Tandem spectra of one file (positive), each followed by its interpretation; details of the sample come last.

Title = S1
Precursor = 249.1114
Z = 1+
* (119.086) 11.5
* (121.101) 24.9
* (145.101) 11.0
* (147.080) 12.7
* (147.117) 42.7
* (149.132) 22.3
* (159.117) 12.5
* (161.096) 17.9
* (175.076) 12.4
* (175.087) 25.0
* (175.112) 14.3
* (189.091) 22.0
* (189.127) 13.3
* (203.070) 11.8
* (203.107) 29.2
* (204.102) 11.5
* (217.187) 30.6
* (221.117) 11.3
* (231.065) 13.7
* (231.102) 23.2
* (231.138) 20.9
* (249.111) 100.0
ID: Ion formula C14H17O4+; adduct and structure open. Retention time: 287 s.
Peaks:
m/z 119.086 C9H11+
m/z 121.101 C9H13+
m/z 145.101 C11H13+
m/z 147.080 C10H11O+
m/z 147.117 C11H15+
m/z 149.132 C11H17+
m/z 159.117 C12H15+
m/z 161.096 C11H13O+
m/z 175.076 C11H11O2+
m/z 175.112 C12H15O+
m/z 189.091 C12H13O2+
m/z 203.070 C12H11O3+
m/z 203.107 C13H15O2+
m/z 221.117 C13H17O3+
m/z 231.102 C14H15O3+
m/z 249.111 C14H17O4+ precursor

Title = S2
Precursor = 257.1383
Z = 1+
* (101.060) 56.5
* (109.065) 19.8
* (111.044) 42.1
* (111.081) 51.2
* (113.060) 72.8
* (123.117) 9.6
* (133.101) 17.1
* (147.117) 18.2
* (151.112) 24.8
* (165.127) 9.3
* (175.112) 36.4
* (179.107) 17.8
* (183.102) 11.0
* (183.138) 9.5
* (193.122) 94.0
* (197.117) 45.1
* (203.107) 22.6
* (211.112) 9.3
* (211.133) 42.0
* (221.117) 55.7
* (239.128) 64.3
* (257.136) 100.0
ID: No confident match or formula. Retention time: 287 s.

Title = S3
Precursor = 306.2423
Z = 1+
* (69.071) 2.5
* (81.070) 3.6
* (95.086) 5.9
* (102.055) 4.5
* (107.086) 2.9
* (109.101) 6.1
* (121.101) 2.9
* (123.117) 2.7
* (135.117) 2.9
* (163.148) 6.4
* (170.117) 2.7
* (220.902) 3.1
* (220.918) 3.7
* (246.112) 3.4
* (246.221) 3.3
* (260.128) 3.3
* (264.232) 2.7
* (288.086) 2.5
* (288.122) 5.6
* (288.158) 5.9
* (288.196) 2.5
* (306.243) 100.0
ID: Ion formula C19H32NO2+; adduct and structure open. Retention time: 287 s.
Peaks:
m/z 69.071 C5H9+
m/z 81.070 C6H9+
m/z 95.086 C7H11+
m/z 102.055 C4H8NO2+
m/z 107.086 C8H11+
m/z 109.101 C8H13+
m/z 121.101 C9H13+
m/z 123.117 C9H15+
m/z 135.117 C10H15+
m/z 163.148 C12H19+
m/z 170.117 C9H16NO2+
m/z 246.221 C17H28N+
m/z 264.232 C17H30NO+
m/z 306.243 C19H32NO2+ precursor

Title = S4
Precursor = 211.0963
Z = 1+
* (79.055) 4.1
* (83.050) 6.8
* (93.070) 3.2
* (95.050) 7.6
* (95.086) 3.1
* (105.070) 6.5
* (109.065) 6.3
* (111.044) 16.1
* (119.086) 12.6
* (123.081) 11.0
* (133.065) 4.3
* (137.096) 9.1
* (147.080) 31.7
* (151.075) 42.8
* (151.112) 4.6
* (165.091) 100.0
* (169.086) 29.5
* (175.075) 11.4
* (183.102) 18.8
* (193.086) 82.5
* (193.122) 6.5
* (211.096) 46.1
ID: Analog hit: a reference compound | CC(C(=O)O)=C1CCC2(C)CCC(=O)C(C)C2C1=O | [M+H]+ | delta -54.0470 | -C4H6. Ion C11H15O4+, neutral C11H14O4. Treat the relationship as a lead only. Retention time: 293 s.
Peaks:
m/z 79.055 C6H7+
m/z 83.050 C5H7O+
m/z 93.070 C7H9+
m/z 95.050 C6H7O+
m/z 95.086 C7H11+
m/z 105.070 C8H9+
m/z 109.065 C7H9O+
m/z 119.086 C9H11+
m/z 123.081 C8H11O+
m/z 137.096 C9H13O+
m/z 147.080 C10H11O+
m/z 151.075 C9H11O2+
m/z 165.091 C10H13O2+
m/z 175.075 C11H11O2+
m/z 183.102 C10H15O3+
m/z 193.086 C11H13O3+
m/z 211.096 C11H15O4+ precursor

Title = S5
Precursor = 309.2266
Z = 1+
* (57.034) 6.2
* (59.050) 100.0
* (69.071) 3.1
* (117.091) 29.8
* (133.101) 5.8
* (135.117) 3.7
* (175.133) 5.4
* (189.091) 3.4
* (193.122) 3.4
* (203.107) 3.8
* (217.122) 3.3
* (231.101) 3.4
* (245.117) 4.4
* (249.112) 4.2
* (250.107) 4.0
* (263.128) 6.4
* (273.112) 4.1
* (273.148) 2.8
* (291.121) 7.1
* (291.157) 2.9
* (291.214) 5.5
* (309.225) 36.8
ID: C15H33O6+; most likely C15H32O6 as [M+H]+. No structure assigned. Likely class: Organooxygen compounds. Retention time: 309 s.
Peaks:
m/z 57.034 C3H5O+
m/z 59.050 C3H7O+
m/z 117.091 C6H13O2+
m/z 133.101 C10H13+
m/z 175.133 C9H19O3+
m/z 309.225 C15H33O6+ precursor
Structure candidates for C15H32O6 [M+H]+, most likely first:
PPG (5), CC(O)COC(C)COC(C)COC(C)COC(C)CO, p=0.28
CC(O)COCC(C)OC(C)COCC(C)OC(C)CO, p=0.08
CC(O)COC(C)COCC(C)OCC(C)OCC(C)O, p=0.04
OCCCOCCCOCCCOCCCOCCCO, p=0.03
not listed, p=0.57

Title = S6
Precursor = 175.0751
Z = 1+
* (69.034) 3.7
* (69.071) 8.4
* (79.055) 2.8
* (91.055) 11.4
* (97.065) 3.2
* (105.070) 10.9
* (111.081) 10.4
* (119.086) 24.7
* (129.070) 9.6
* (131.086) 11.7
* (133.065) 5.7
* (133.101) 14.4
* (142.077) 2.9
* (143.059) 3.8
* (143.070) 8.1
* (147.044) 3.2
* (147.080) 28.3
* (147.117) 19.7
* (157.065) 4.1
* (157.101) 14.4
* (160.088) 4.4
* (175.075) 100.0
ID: Ion formula C11H11O2+; adduct and structure open. Retention time: 318 s.
Peaks:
m/z 69.034 C4H5O+
m/z 79.055 C6H7+
m/z 91.055 C7H7+
m/z 105.070 C8H9+
m/z 119.086 C9H11+
m/z 129.070 C10H9+
m/z 131.086 C10H11+
m/z 133.065 C9H9O+
m/z 147.044 C9H7O2+
m/z 147.080 C10H11O+
m/z 157.065 C11H9O+
m/z 175.075 C11H11O2+ precursor

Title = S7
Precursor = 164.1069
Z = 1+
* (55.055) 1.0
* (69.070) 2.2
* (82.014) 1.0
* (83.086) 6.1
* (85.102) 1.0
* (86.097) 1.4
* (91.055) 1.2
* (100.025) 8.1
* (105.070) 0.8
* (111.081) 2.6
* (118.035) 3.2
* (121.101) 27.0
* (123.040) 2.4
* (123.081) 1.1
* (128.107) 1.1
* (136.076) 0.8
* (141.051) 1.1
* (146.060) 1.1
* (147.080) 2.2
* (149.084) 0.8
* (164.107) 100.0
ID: Ion formula C10H14NO+; adduct and structure open. Retention time: 324 s.
Peaks:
m/z 69.070 C5H9+
m/z 83.086 C6H11+
m/z 91.055 C7H7+
m/z 111.081 C7H11O+
m/z 121.101 C9H13+
m/z 123.081 C8H11O+
m/z 147.080 C10H11O+
m/z 164.107 C10H14NO+ precursor

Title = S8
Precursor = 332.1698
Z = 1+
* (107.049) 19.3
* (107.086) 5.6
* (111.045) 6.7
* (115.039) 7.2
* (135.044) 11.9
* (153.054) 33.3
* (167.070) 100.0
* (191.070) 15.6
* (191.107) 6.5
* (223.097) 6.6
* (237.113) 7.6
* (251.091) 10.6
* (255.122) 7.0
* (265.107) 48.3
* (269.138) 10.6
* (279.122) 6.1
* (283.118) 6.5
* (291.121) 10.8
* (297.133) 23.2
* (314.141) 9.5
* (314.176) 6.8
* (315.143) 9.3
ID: C15H26NO7+; most likely C15H22O7 as [M+NH4]+. No structure assigned. Retention time: 324 s.
Peaks:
m/z 107.049 C7H7O+
m/z 107.086 C8H11+
m/z 111.045 C6H7O2+
m/z 115.039 C5H7O3+
m/z 135.044 C8H7O2+
m/z 153.054 C8H9O3+
m/z 167.070 C9H11O3+
m/z 191.107 C12H15O2+
m/z 223.097 C12H15O4+
m/z 237.113 C13H17O4+
m/z 251.091 C13H15O5+
m/z 255.122 C13H19O5+
m/z 265.107 C14H17O5+
m/z 269.138 C14H21O5+
m/z 279.122 C15H19O5+
m/z 283.118 C14H19O6+
m/z 297.133 C15H21O6+
m/z 315.143 C15H23O7+

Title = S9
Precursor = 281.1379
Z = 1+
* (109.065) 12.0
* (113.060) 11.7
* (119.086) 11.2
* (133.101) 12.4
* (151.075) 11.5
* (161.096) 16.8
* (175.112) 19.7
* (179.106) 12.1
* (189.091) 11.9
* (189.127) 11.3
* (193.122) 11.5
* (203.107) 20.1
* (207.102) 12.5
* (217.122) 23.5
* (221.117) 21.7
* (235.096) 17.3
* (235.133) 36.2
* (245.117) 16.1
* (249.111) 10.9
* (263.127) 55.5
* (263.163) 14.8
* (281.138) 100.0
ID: C15H21O5+; most likely C15H20O5 as [M+H]+. No structure assigned. Retention time: 331 s.
Peaks:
m/z 109.065 C7H9O+
m/z 113.060 C6H9O2+
m/z 119.086 C9H11+
m/z 133.101 C10H13+
m/z 151.075 C9H11O2+
m/z 161.096 C11H13O+
m/z 175.112 C12H15O+
m/z 179.106 C11H15O2+
m/z 189.091 C12H13O2+
m/z 189.127 C13H17O+
m/z 193.122 C12H17O2+
m/z 203.107 C13H15O2+
m/z 207.102 C12H15O3+
m/z 217.122 C14H17O2+
m/z 221.117 C13H17O3+
m/z 235.096 C13H15O4+
m/z 235.133 C14H19O3+
m/z 245.117 C15H17O3+
m/z 263.127 C15H19O4+
m/z 281.138 C15H21O5+ precursor

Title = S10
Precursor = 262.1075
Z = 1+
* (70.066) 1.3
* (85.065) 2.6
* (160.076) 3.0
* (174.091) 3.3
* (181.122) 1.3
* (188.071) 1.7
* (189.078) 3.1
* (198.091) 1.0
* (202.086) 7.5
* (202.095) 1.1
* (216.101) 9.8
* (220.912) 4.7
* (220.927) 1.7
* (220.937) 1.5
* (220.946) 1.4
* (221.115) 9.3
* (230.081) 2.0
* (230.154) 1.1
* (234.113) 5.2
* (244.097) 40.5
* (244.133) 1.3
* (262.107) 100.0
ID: Ion formula C14H16NO4+; adduct and structure open. Retention time: 332 s.
Peaks:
m/z 85.065 C5H9O+
m/z 160.076 C10H10NO+
m/z 174.091 C11H12NO+
m/z 188.071 C11H10NO2+
m/z 202.086 C12H12NO2+
m/z 216.101 C13H14NO2+
m/z 230.081 C13H12NO3+
m/z 234.113 C13H16NO3+
m/z 244.097 C14H14NO3+
m/z 262.107 C14H16NO4+ precursor

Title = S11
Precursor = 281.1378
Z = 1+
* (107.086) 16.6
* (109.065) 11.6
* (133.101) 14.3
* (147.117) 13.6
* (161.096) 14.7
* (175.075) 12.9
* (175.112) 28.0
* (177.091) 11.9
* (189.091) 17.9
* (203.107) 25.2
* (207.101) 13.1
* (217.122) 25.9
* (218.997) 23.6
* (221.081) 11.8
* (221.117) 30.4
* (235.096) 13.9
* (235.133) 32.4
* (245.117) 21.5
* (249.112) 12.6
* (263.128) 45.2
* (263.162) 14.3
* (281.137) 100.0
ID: Ion formula C15H21O5+; adduct and structure open. Retention time: 352 s.
Peaks:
m/z 107.086 C8H11+
m/z 109.065 C7H9O+
m/z 133.101 C10H13+
m/z 147.117 C11H15+
m/z 161.096 C11H13O+
m/z 175.075 C11H11O2+
m/z 175.112 C12H15O+
m/z 177.091 C11H13O2+
m/z 189.091 C12H13O2+
m/z 203.107 C13H15O2+
m/z 207.101 C12H15O3+
m/z 217.122 C14H17O2+
m/z 221.081 C12H13O4+
m/z 221.117 C13H17O3+
m/z 235.096 C13H15O4+
m/z 235.133 C14H19O3+
m/z 245.117 C15H17O3+
m/z 249.112 C14H17O4+
m/z 263.128 C15H19O4+
m/z 281.137 C15H21O5+ precursor

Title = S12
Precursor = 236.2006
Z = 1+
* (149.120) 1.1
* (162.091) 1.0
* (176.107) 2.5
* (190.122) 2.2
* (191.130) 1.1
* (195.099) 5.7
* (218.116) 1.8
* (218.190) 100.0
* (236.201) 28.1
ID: C15H26NO+; most likely C15H25NO as [M+H]+. No structure assigned. Retention time: 352 s.
Peaks:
m/z 218.190 C15H24N+
m/z 236.201 C15H26NO+ precursor

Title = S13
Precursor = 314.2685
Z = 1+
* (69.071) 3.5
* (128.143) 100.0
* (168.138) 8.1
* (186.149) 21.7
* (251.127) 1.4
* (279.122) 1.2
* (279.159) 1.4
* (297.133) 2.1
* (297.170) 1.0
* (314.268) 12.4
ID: Ion formula C18H36NO3+; adduct and structure open. Retention time: 360 s.
Peaks:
m/z 128.143 C8H18N+
m/z 168.138 C10H18NO+
m/z 186.149 C10H20NO2+
m/z 314.268 C18H36NO3+ precursor

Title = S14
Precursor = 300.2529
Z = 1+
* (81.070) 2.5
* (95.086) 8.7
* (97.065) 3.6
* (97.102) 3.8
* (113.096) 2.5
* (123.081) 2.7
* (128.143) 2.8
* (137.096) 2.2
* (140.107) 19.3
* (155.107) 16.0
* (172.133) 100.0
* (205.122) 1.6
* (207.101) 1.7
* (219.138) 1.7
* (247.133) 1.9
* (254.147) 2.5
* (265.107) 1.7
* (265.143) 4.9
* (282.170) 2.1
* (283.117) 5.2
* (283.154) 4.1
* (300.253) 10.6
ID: Ion formula C17H34NO3+; adduct and structure open. Retention time: 360 s.
Peaks:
m/z 95.086 C7H11+
m/z 140.107 C8H14NO+
m/z 155.107 C9H15O2+
m/z 172.133 C9H18NO2+
m/z 300.253 C17H34NO3+ precursor

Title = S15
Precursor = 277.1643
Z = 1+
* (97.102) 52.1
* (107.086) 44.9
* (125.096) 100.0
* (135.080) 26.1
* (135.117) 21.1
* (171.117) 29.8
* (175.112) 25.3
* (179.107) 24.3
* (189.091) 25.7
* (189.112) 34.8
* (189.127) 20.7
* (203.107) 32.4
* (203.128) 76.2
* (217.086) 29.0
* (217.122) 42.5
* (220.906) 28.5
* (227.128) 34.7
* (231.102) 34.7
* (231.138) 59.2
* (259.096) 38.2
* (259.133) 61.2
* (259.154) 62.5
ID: C13H25O6+; most likely C13H24O6 as [M+H]+. No structure assigned. Retention time: 363 s.
Peaks:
m/z 97.102 C7H13+
m/z 107.086 C8H11+
m/z 125.096 C8H13O+
m/z 135.080 C9H11O+
m/z 135.117 C10H15+
m/z 175.112 C12H15O+
m/z 179.107 C11H15O2+
m/z 189.091 C12H13O2+
m/z 189.112 C9H17O4+
m/z 203.128 C10H19O4+
m/z 227.128 C12H19O4+
m/z 259.154 C13H23O5+
Structure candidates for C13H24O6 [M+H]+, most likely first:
9-O-(2,3-dihydroxypropyl) 1-O-methyl nonanedioate, COC(=O)CCCCCCCC(=O)OCC(O)CO (in silico), p=0.07
not listed, p=0.93

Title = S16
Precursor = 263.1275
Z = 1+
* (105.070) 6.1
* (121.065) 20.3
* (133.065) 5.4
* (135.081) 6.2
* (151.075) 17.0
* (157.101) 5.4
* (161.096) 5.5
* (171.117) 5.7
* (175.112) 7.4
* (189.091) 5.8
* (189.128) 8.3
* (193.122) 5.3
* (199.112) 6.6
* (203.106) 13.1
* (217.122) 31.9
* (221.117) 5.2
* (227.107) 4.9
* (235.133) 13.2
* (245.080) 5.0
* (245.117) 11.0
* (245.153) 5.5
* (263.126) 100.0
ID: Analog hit: Terrecyclic Acid | C=C1C(=O)CC2C3CCC(C(=O)O)C12CC3(C)C | [M+H]+ | delta +13.9793 | +O -H2. Ion C15H19O4+, neutral C15H18O4. Treat the relationship as a lead only. Retention time: 365 s.
Peaks:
m/z 105.070 C8H9+
m/z 121.065 C8H9O+
m/z 133.065 C9H9O+
m/z 135.081 C9H11O+
m/z 151.075 C9H11O2+
m/z 157.101 C12H13+
m/z 161.096 C11H13O+
m/z 171.117 C13H15+
m/z 175.112 C12H15O+
m/z 189.091 C12H13O2+
m/z 189.128 C13H17O+
m/z 199.112 C14H15O+
m/z 203.106 C13H15O2+
m/z 217.122 C14H17O2+
m/z 221.117 C13H17O3+
m/z 227.107 C15H15O2+
m/z 235.133 C14H19O3+
m/z 245.117 C15H17O3+
m/z 263.126 C15H19O4+ precursor

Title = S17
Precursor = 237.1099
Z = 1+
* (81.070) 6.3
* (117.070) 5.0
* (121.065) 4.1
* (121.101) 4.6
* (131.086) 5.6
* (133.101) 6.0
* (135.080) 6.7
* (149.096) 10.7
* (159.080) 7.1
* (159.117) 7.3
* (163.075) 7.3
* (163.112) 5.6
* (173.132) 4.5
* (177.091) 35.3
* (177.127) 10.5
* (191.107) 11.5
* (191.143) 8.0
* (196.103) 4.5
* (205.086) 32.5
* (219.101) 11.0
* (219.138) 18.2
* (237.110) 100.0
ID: Ion formula C11H18NaO4+; adduct and structure open. This ion alone may not settle the call. Retention time: 368 s.
Peaks:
m/z 81.070 C6H9+
m/z 117.070 C9H9+
m/z 121.065 C8H9O+
m/z 121.101 C9H13+
m/z 131.086 C10H11+
m/z 133.101 C10H13+
m/z 135.080 C9H11O+
m/z 149.096 C10H13O+
m/z 159.080 C11H11O+
m/z 163.075 C10H11O2+
m/z 163.112 C11H15O+
m/z 177.091 C11H13O2+
m/z 237.110 C11H18NaO4+ precursor

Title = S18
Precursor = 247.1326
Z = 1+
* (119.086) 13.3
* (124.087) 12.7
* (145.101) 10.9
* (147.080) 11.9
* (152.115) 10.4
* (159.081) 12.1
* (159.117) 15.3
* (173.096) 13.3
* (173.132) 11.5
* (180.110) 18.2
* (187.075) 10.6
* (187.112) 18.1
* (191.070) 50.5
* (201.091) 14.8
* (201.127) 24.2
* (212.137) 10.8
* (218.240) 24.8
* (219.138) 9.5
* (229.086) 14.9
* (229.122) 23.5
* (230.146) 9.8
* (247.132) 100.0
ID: Ion formula C15H19O3+; adduct and structure open. Retention time: 372 s.
Peaks:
m/z 119.086 C9H11+
m/z 145.101 C11H13+
m/z 147.080 C10H11O+
m/z 159.081 C11H11O+
m/z 159.117 C12H15+
m/z 173.096 C12H13O+
m/z 173.132 C13H17+
m/z 187.075 C12H11O2+
m/z 187.112 C13H15O+
m/z 191.070 C11H11O3+
m/z 201.091 C13H13O2+
m/z 201.127 C14H17O+
m/z 219.138 C14H19O2+
m/z 229.122 C15H17O2+
m/z 247.132 C15H19O3+ precursor

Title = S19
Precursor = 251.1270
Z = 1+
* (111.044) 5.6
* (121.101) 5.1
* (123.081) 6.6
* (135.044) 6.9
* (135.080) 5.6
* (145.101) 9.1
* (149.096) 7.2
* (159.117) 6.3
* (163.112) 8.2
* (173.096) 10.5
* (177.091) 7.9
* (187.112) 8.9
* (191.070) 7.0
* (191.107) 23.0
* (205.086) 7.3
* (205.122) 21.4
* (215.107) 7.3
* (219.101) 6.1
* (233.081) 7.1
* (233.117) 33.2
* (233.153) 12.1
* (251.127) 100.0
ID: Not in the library, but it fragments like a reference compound (CC(C(=O)O)=C1CCC2(C)CCC(=O)C(C)C2C1=O) offset by -14.0157 = -CH2. Ion C14H19O4+, neutral C14H18O4. Treat the relationship as a lead only. Retention time: 376 s.
Peaks:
m/z 121.101 C9H13+
m/z 123.081 C8H11O+
m/z 135.080 C9H11O+
m/z 145.101 C11H13+
m/z 149.096 C10H13O+
m/z 159.117 C12H15+
m/z 163.112 C11H15O+
m/z 173.096 C12H13O+
m/z 177.091 C11H13O2+
m/z 187.112 C13H15O+
m/z 191.107 C12H15O2+
m/z 205.122 C13H17O2+
m/z 215.107 C14H15O2+
m/z 233.117 C14H17O3+
m/z 251.127 C14H19O4+ precursor

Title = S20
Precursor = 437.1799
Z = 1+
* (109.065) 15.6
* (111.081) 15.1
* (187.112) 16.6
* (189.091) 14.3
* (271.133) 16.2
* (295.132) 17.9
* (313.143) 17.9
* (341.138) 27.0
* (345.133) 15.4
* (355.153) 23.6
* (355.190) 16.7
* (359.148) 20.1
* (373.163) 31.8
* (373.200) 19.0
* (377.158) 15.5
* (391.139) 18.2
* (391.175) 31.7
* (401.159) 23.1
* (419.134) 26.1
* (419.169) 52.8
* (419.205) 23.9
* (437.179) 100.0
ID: Ion formula C22H29O9+; adduct and structure open. Retention time: 379 s.
Peaks:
m/z 109.065 C7H9O+
m/z 111.081 C7H11O+
m/z 187.112 C13H15O+
m/z 189.091 C12H13O2+
m/z 271.133 C17H19O3+
m/z 341.138 C20H21O5+
m/z 345.133 C19H21O6+
m/z 391.139 C20H23O8+
m/z 391.175 C21H27O7+
m/z 401.159 C22H25O7+
m/z 419.169 C22H27O8+
m/z 437.179 C22H29O9+ precursor

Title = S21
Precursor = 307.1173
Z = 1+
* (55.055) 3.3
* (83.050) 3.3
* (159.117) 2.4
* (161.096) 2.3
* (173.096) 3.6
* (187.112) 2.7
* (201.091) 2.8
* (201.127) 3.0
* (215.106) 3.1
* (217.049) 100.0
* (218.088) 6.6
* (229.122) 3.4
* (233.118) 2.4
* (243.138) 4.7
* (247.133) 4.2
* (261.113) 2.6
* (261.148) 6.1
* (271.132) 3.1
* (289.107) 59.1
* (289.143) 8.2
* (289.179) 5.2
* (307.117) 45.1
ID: C16H19O6+; most likely C16H18O6 as [M+H]+. No structure assigned. Retention time: 385 s.
Peaks:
m/z 217.049 C12H9O4+
m/z 289.107 C16H17O5+
m/z 307.117 C16H19O6+ precursor

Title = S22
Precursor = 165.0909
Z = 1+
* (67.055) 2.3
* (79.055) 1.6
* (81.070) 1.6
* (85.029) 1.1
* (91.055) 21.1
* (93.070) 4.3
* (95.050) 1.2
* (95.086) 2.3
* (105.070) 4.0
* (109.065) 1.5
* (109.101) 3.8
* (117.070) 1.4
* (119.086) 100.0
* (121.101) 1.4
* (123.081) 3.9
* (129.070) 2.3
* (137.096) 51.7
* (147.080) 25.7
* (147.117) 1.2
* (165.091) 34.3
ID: Ion formula C10H13O2+; adduct and structure open. Retention time: 390 s.
Peaks:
m/z 91.055 C7H7+
m/z 93.070 C7H9+
m/z 105.070 C8H9+
m/z 119.086 C9H11+
m/z 137.096 C9H13O+
m/z 147.080 C10H11O+
m/z 165.091 C10H13O2+ precursor

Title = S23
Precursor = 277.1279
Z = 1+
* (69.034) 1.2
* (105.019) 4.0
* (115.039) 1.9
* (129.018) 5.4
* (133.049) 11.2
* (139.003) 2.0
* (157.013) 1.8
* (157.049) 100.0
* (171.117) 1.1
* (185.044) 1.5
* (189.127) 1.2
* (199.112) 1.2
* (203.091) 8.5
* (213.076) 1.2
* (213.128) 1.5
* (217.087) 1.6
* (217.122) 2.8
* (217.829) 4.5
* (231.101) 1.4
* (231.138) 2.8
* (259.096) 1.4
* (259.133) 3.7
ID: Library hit: Triethyl citrate; C12H20O7; [M+H]+; C(=O)(CC(O)(CC(=O)OCC)C(=O)OCC)OCC. Compound class: Organic acids and derivatives / Carboxylic acids and derivatives. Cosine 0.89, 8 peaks. Retention time: 392 s.
Peaks:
m/z 105.019 C3H5O4+
m/z 115.039 C5H7O3+
m/z 129.018 C5H5O4+
m/z 133.049 C5H9O4+
m/z 157.049 C7H9O4+
m/z 203.091 C9H15O5+
m/z 213.076 C10H13O5+

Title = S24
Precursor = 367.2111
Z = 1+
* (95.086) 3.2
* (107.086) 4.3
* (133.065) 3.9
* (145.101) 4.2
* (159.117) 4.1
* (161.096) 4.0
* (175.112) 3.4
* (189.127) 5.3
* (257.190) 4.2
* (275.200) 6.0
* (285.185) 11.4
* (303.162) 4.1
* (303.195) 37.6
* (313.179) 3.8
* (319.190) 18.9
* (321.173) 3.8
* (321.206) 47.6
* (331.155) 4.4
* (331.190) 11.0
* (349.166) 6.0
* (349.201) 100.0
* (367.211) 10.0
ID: C20H31O6+; most likely C20H30O6 as [M+H]+. No structure assigned. Retention time: 394 s.
Peaks:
m/z 107.086 C8H11+
m/z 145.101 C11H13+
m/z 159.117 C12H15+
m/z 189.127 C13H17O+
m/z 257.190 C18H25O+
m/z 275.200 C18H27O2+
m/z 285.185 C19H25O2+
m/z 303.195 C19H27O3+
m/z 319.190 C19H27O4+
m/z 321.206 C19H29O4+
m/z 331.190 C20H27O4+
m/z 349.201 C20H29O5+
m/z 367.211 C20H31O6+ precursor

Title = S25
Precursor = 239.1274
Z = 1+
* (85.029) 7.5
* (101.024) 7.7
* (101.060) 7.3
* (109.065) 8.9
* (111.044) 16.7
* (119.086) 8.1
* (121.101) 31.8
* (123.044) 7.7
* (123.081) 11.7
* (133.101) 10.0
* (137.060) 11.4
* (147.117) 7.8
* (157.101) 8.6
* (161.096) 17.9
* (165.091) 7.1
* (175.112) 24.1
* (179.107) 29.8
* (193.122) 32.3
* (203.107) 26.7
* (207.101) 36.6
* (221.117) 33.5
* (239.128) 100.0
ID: Level 3: related to the [M+H-H2O]+ ion of artemisinin, CC1CCC2C(C)C(=O)OC3OC4(C)CCC1C32OO4, with -C2H2 (-26.0157 Da). Ion formula C13H19O4+. The link is tentative. Retention time: 397 s.
Peaks:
m/z 109.065 C7H9O+
m/z 119.086 C9H11+
m/z 121.101 C9H13+
m/z 123.081 C8H11O+
m/z 133.101 C10H13+
m/z 147.117 C11H15+
m/z 157.101 C12H13+
m/z 161.096 C11H13O+
m/z 165.091 C10H13O2+
m/z 175.112 C12H15O+
m/z 179.107 C11H15O2+
m/z 193.122 C12H17O2+
m/z 203.107 C13H15O2+
m/z 207.101 C12H15O3+
m/z 221.117 C13H17O3+
m/z 239.128 C13H19O4+ precursor

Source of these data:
Source given for the study: environmental samples
Method: laboratory 8
Extract: PPL solid-phase extraction
Material: algae extract 45% in marine DOM
Data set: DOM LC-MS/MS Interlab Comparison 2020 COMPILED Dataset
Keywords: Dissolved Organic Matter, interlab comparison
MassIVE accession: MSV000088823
